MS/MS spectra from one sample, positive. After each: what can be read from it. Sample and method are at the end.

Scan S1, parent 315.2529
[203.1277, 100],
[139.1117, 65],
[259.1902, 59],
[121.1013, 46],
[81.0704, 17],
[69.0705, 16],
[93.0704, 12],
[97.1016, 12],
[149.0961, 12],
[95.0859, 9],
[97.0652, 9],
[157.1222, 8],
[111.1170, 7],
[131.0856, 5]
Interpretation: The ion is C18H35O4+. Likely class: Fatty Acyls. CE 30.
Annotated peaks: 69.0705 = C5H9+; 81.0704 = C6H9+; 93.0704 = C7H9+; 95.0859 = C7H11+; 97.0652 = C6H9O+; 97.1016 = C7H13+; 111.1170 = C8H15+; 121.1013 = C9H13+; 131.0856 = C10H11+; 139.1117 = C9H15O+; 149.0961 = C10H13O+; 157.1222 = C9H17O2+; 203.1277 = C10H19O4+

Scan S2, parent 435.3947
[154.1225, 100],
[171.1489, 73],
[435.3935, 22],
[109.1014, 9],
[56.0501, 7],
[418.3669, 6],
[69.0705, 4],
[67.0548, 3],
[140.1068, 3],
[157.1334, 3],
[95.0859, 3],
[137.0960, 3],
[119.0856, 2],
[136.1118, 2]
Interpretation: The ion is C27H51N2O2+. CE 30.
Annotated peaks: 56.0501 = C3H6N+; 69.0705 = C5H9+; 109.1014 = C8H13+; 154.1225 = C9H16NO+; 171.1489 = C9H19N2O+; 435.3935 = C27H51N2O2+ precursor

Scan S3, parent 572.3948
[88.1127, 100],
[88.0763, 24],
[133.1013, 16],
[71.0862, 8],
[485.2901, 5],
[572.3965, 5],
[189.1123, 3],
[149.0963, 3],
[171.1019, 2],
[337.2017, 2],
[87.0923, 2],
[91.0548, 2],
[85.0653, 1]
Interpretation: The ion is best explained as C34H54NO6+. CE 30.
Annotated peaks: 71.0862 = C5H11+; 133.1013 = C10H13+; 485.2901 = C29H41O6+ (C5H13N lost); 572.3965 = C34H54NO6+ precursor

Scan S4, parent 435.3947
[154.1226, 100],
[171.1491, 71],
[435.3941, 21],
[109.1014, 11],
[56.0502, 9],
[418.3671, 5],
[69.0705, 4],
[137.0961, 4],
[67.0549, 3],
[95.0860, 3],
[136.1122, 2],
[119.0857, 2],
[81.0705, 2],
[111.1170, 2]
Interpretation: The ion is C27H51N2O2+. CE 30.
Annotated peaks: 56.0502 = C3H6N+; 109.1014 = C8H13+; 154.1226 = C9H16NO+; 171.1491 = C9H19N2O+; 435.3941 = C27H51N2O2+ precursor

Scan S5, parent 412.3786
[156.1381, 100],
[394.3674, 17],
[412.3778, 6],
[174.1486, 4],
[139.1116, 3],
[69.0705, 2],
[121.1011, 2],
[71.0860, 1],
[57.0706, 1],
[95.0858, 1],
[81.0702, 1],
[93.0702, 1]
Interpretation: Ion C25H50NO3+, likely [M+H]+ of C25H49NO3; structure open. Likely class: Fatty Acyls. CE 30.
Annotated peaks: 156.1381 = C9H18NO+; 412.3778 = C25H50NO3+ precursor

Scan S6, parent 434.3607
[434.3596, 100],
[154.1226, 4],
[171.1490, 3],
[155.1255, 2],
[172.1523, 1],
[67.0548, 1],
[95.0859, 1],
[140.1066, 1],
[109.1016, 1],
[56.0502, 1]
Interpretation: Ion C25H49NNaO3+, likely [M+Na]+ of C25H49NO3; structure open. This ion alone may not settle the call. CE 30.
Annotated peaks: 56.0502 = C3H6N+; 67.0548 = C5H7+; 95.0859 = C7H11+; 109.1016 = C8H13+; 140.1066 = C8H14NO+; 154.1226 = C9H16NO+; 434.3596 = C25H49NNaO3+ precursor

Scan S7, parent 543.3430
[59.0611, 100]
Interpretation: The ion is C31H47N2O6+. This ion alone may not settle the call. CE 30.
Annotated peaks: 59.0611 = C2H7N2+

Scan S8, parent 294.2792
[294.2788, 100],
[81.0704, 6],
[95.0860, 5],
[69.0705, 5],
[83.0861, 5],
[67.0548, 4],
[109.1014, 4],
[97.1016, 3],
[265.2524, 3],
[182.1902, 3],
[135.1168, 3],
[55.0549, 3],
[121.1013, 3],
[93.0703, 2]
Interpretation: The ion is C19H36NO+. CE 30.
Annotated peaks: 55.0549 = C4H7+; 67.0548 = C5H7+; 69.0705 = C5H9+; 81.0704 = C6H9+; 83.0861 = C6H11+; 93.0703 = C7H9+; 95.0860 = C7H11+; 97.1016 = C7H13+; 109.1014 = C8H13+; 121.1013 = C9H13+; 135.1168 = C10H15+; 182.1902 = C12H24N+; 294.2788 = C19H36NO+ precursor

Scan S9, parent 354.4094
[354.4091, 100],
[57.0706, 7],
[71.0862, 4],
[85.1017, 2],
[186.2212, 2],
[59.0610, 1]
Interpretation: The ion is C24H52N+. Likely class: Organonitrogen compounds. CE 30.
Annotated peaks: 57.0706 = C4H9+; 71.0862 = C5H11+; 85.1017 = C6H13+; 354.4091 = C24H52N+ precursor

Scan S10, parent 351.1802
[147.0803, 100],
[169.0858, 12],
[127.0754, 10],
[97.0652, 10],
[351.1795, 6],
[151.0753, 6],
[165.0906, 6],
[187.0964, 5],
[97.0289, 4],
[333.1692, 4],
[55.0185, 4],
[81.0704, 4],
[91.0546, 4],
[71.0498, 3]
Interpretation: The ion is C19H27O6+. CE 30.
Annotated peaks: 55.0185 = C3H3O+; 97.0289 = C5H5O2+; 97.0652 = C6H9O+; 127.0754 = C7H11O2+; 147.0803 = C10H11O+; 151.0753 = C9H11O2+; 169.0858 = C9H13O3+; 187.0964 = C9H15O4+; 351.1795 = C19H27O6+ precursor

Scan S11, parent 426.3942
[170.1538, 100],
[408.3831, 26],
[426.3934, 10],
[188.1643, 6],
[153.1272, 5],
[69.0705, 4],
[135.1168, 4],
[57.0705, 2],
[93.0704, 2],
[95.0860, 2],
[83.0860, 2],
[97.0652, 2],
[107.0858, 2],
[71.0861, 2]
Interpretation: Ion C26H52NO3+, likely [M+H]+ of C26H51NO3; structure open. Likely class: Fatty Acyls. CE 30.
Annotated peaks: 69.0705 = C5H9+; 153.1272 = C10H17O+; 170.1538 = C10H20NO+; 188.1643 = C10H22NO2+; 426.3934 = C26H52NO3+ precursor
Ranked candidates for C26H51NO3 [M+H]+: CCCCCCCCCCCCCCCC(=O)NCCCCCCCCCC(=O)O (in silico) (0.15); not listed (0.85)

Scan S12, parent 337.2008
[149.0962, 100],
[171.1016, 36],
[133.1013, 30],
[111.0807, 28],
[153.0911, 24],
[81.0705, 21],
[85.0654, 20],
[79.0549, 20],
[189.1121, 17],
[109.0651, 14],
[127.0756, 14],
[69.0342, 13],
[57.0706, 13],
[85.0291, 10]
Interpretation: Ion C19H29O5+, likely [M+H]+ of C19H28O5; structure open. CE 30.
Annotated peaks: 57.0706 = C4H9+; 69.0342 = C4H5O+; 79.0549 = C6H7+; 81.0705 = C6H9+; 85.0291 = C4H5O2+; 85.0654 = C5H9O+; 109.0651 = C7H9O+; 111.0807 = C7H11O+; 127.0756 = C7H11O2+; 133.1013 = C10H13+; 149.0962 = C10H13O+; 153.0911 = C9H13O2+; 171.1016 = C9H15O3+; 189.1121 = C9H17O4+

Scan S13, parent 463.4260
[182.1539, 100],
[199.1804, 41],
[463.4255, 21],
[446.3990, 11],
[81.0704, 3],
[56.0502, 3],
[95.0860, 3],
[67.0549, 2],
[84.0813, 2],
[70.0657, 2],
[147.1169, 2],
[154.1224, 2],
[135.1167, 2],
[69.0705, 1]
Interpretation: The ion is C29H55N2O2+. CE 30.
Annotated peaks: 182.1539 = C11H20NO+; 199.1804 = C11H23N2O+; 463.4255 = C29H55N2O2+ precursor

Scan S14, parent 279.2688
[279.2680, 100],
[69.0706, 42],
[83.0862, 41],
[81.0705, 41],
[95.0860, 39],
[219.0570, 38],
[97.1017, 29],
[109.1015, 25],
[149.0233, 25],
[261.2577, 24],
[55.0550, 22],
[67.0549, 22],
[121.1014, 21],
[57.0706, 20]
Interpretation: The ion is C19H35O+. CE 30.
Annotated peaks: 55.0550 = C4H7+; 57.0706 = C4H9+; 67.0549 = C5H7+; 69.0706 = C5H9+; 81.0705 = C6H9+; 83.0862 = C6H11+; 95.0860 = C7H11+; 97.1017 = C7H13+; 109.1015 = C8H13+; 121.1014 = C9H13+; 261.2577 = C19H33+ (H2O lost); 279.2680 = C19H35O+ precursor

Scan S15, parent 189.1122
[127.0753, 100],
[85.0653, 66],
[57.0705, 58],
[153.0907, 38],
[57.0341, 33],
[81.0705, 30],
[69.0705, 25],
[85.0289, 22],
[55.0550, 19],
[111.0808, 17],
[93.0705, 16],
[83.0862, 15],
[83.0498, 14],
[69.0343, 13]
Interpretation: The ion is C9H17O4+. Possibly formed in the source. CE 30.
Annotated peaks: 55.0550 = C4H7+; 57.0341 = C3H5O+; 57.0705 = C4H9+; 69.0343 = C4H5O+; 69.0705 = C5H9+; 81.0705 = C6H9+; 83.0498 = C5H7O+; 83.0862 = C6H11+; 85.0289 = C4H5O2+; 85.0653 = C5H9O+; 93.0705 = C7H9+ (C2H8O4 lost); 111.0808 = C7H11O+ (C2H6O3 lost); 127.0753 = C7H11O2+ (C2H6O2 lost); 153.0907 = C9H13O2+ (2 H2O lost)

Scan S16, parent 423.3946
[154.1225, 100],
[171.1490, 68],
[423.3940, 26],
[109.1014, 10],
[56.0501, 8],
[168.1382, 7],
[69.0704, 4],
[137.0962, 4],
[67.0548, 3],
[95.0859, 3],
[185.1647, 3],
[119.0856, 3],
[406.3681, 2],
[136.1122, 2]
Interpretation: The ion is C26H51N2O2+. CE 30.
Annotated peaks: 56.0501 = C3H6N+; 69.0704 = C5H9+; 109.1014 = C8H13+; 154.1225 = C9H16NO+; 168.1382 = C10H18NO+; 171.1490 = C9H19N2O+; 423.3940 = C26H51N2O2+ precursor

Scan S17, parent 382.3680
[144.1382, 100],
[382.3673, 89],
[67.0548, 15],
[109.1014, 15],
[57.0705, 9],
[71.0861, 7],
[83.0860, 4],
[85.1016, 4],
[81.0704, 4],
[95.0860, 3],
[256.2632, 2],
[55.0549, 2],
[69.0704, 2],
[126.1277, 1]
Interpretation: The ion is C24H48NO2+. CE 30.
Annotated peaks: 57.0705 = C4H9+; 67.0548 = C5H7+; 71.0861 = C5H11+; 83.0860 = C6H11+; 85.1016 = C6H13+; 109.1014 = C8H13+; 144.1382 = C8H18NO+; 382.3673 = C24H48NO2+ precursor
Ranked candidates for C24H47NO2 [M+H]+: N-(8-oxooctyl)hexadecanamide, CCCCCCCCCCCCCCCC(=O)NCCCCCCCC=O (0.30); not listed (0.70)

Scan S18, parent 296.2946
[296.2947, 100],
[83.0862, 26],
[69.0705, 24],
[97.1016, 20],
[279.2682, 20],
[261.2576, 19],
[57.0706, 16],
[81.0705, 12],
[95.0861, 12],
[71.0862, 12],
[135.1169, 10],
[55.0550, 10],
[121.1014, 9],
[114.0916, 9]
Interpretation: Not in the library, but it fragments like FA 22:1 amide offset by -42.0470 = -C3H6. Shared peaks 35, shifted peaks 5. Formula C19H37NO, [M+H]+. Likely change: C3H6 fewer (shorter chain). CE 30.
Annotated peaks: 55.0550 = C4H7+; 57.0706 = C4H9+; 69.0705 = C5H9+; 71.0862 = C5H11+; 81.0705 = C6H9+; 83.0862 = C6H11+; 95.0861 = C7H11+; 97.1016 = C7H13+; 114.0916 = C6H12NO+; 121.1014 = C9H13+; 135.1169 = C10H15+; 296.2947 = C19H38NO+ precursor

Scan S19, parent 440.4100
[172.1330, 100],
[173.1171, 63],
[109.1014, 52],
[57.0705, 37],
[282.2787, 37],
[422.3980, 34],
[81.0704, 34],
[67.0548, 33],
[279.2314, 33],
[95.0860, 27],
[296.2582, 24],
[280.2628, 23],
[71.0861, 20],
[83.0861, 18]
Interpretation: The ion is C27H54NO3+. Likely class: Fatty Acyls. CE 30.
Annotated peaks: 57.0705 = C4H9+; 67.0548 = C5H7+; 71.0861 = C5H11+; 81.0704 = C6H9+; 83.0861 = C6H11+; 95.0860 = C7H11+; 109.1014 = C8H13+; 172.1330 = C9H18NO2+; 173.1171 = C9H17O3+

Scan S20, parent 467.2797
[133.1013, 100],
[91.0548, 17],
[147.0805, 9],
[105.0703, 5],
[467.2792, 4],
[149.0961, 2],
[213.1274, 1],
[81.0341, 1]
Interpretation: Best ion formula, uncertain: C29H39O5+. CE 30.
Annotated peaks: 91.0548 = C7H7+; 105.0703 = C8H9+; 133.1013 = C10H13+; 147.0805 = C10H11O+; 467.2792 = C29H39O5+ precursor
